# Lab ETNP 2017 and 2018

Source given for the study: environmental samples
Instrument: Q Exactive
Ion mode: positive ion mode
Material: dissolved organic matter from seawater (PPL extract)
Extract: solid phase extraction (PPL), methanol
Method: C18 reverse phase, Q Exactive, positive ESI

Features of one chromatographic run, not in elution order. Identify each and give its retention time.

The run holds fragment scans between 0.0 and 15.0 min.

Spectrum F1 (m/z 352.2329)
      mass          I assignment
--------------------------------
   83.0493          7   C5H7O+
   89.0598         26  C4H9O2+
  101.0598          5  C5H9O2+
  101.0962          5  C6H13O+
  107.0703          9 C4H11O3+
  111.0441         20  C6H7O2+
  129.0546          7  C6H9O3+
  145.1223         16 C8H17O2+
  155.0703        100 C8H11O3+
  163.1329         27 C8H19O3+
  173.0809         91 C8H13O4+
  217.1072         50
  261.1333         13
  317.1964         58 C16H29O6+ (H2O + NH3 lost)
-> Ion C16H34NO7+, likely [M+NH4]+ of C16H30O7; structure open. Confidence 0.98. It comes off at 459 s.
Candidates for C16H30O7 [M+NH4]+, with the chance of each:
  6-[2-[2-(2-butoxyethoxy)ethoxy]ethoxy]-6-oxohexanoic acid, CCCCOCCOCCOCCOC(=O)CCCCC(=O)O, p=25%
  CCCCOCCOCCOC(=O)CCCCC(=O)OCCO (in silico), p=14%
  none of these, p=61%

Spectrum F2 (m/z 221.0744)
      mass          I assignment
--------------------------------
  150.0247         32 C7H6N2S+•
  151.0325         31 C7H7N2S+ (C4H6O lost)
  161.0961          1
  175.1117          1
  176.1073          1
  203.0340          2
  221.0745        100 C11H13N2OS+ precursor
-> Ion C11H13N2OS+, likely [M+H]+ of C11H12N2OS; structure open. Confidence 0.98. It comes off at 261 s.
Candidates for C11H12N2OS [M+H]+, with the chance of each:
  3-(1H-benzimidazol-2-ylsulfanyl)butan-2-one, CC(=O)C(C)Sc1nc2ccccc2[nH]1, p=49%
  1-(1H-benzimidazol-2-ylsulfanyl)butan-2-one, CCC(=O)CSc1nc2ccccc2[nH]1, p=3%
  none of these, p=48%

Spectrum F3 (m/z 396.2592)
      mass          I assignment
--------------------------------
   83.0493          5   C5H7O+
   89.0598         45  C4H9O2+
  101.0961          8  C6H13O+
  107.0703         28 C4H11O3+
  111.0441         27  C6H7O2+
  129.0546          8  C6H9O3+
  145.1223         20 C8H17O2+
  155.0703         75 C8H11O3+
  163.1329         70 C8H19O3+
  173.0809         58 C8H13O4+
  199.0966          8 C10H15O4+
  217.1072        100 C10H17O5+
  255.1592          5
  261.1333         32
-> Ion C18H38NO8+, likely [M+NH4]+ of C18H34O8; structure open. Confidence 1.00. It comes off at 469 s.
Candidates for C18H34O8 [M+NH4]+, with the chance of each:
  CCCCOCCOCCOC(=O)CCCCC(=O)OCCOCCO (in silico), p=19%
  none of these, p=81%

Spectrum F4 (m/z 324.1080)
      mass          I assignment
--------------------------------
  192.0651          9 C10H10NO3+
  192.1387          5 C12H18NO+
  232.0964          5 C13H14NO3+ (C2H4O4 lost)
  260.0906          7
  262.1067          8 C14H16NO4+ (CH2O3 lost)
  278.1029         12 C14H16NO5+ (CH2O2 lost)
  279.1335          4
  288.0892          4
  296.1125         11 C14H18NO6+ (CO lost)
  306.0980         27 C15H16NO6+ (H2O lost)
  306.1363         14
  306.1719          8
  307.1292         22
  324.1081        100 C15H18NO7+ precursor
-> The ion is C15H18NO7+. Confidence 0.91. It comes off at 152 s.

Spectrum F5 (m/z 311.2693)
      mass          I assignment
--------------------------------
   83.0857          8   C6H11+
  100.1121         83  C6H14N+
  121.1012          2
  166.1591          8 C11H20N+
  212.1648         11 C12H22NO2+ (C6H13N lost)
  247.1328          2
  293.2590         51 C18H33N2O+ (H2O lost)
  311.2695        100 C18H35N2O2+ precursor
-> The ion is C18H35N2O2+. Confidence 1.00. It comes off at 431 s.
